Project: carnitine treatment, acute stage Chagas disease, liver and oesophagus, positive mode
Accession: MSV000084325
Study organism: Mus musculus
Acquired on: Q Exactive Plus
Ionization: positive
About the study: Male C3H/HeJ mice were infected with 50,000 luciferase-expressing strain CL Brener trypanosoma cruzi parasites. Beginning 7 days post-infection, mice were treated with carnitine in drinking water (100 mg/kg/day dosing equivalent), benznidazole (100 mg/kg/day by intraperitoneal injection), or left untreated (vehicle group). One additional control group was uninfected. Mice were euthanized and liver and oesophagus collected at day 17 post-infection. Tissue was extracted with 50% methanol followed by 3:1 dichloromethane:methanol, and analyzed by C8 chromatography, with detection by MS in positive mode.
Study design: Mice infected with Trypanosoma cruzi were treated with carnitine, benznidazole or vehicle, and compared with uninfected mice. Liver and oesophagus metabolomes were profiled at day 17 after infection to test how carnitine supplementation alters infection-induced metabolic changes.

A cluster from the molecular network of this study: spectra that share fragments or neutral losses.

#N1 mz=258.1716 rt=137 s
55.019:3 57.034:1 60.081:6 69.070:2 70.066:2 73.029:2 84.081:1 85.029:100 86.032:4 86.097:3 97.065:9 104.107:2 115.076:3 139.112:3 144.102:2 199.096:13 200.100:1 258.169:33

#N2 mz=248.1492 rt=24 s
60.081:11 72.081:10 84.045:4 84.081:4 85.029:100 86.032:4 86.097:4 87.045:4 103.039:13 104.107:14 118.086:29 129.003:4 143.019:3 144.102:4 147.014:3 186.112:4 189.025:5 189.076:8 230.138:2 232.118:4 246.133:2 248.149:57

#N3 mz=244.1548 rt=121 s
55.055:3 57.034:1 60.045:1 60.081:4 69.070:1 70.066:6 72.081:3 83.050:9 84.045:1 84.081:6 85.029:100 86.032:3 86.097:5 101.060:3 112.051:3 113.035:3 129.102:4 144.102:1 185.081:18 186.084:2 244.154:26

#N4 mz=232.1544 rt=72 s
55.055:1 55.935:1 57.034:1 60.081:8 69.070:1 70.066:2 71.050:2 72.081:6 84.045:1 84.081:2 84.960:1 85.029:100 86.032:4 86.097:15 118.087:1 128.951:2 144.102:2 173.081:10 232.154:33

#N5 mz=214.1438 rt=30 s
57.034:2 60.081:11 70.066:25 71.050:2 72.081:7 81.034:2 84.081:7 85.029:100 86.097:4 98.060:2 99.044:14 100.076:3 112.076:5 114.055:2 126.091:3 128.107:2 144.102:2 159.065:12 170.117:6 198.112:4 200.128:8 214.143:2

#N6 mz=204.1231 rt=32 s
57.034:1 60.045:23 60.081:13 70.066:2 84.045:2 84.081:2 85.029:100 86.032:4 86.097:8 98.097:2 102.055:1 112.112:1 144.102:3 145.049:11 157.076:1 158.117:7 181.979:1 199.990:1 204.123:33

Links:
N3 - N4: 12.000 (+C)
N1 - N4: 26.017 (+C2H2)
N4 - N6: 28.031 (+C2H4)
N2 - N4: 15.995 (+O)
N4 - N5: 18.011 (+H2O)

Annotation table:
N4: C11H21NO4, seen as [M+H]+: CAR 4:0. Belongs to acylcarnitine.
N3: Fragment formulas: 185.081 C9H13O4+, 86.097 C5H12N+, 85.029 C4H5O2+, 84.081 C5H10N+, 83.050 C5H7O+, 70.066 C4H8N+. Composition C12H22NO4+; not identified further. Likely class: Fatty Acyls.
N1: Level 3: related to CAR 8:1, with -C2H4 (-28.0313 Da). Likely C13H23NO4, observed as [M+H]+. Probably C2H4 fewer (chain two carbons shorter); the site is not known.
N6: Peaks explained: 145.049 C6H9O4+, 144.102 C7H14NO2+, 85.029 C4H5O2+, 60.081 C3H10N+. [M]+ of C9H18NO4. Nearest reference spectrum Acetylcarnitine, CC(=O)OC(CC(=O)O)C[N+](C)(C)C; the fit is partial, so an isomer is as likely.
N2: Lipid: CAR 4:0;O (C11H21NO5, [M+H]+). Only the carbons, unsaturation and extra oxygens of the chain are known.
N5: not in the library; C11H20NO3+, related to N4 by -H2O. Suggests water lost: an anhydro form, or an in-source dehydration ion of the same compound.
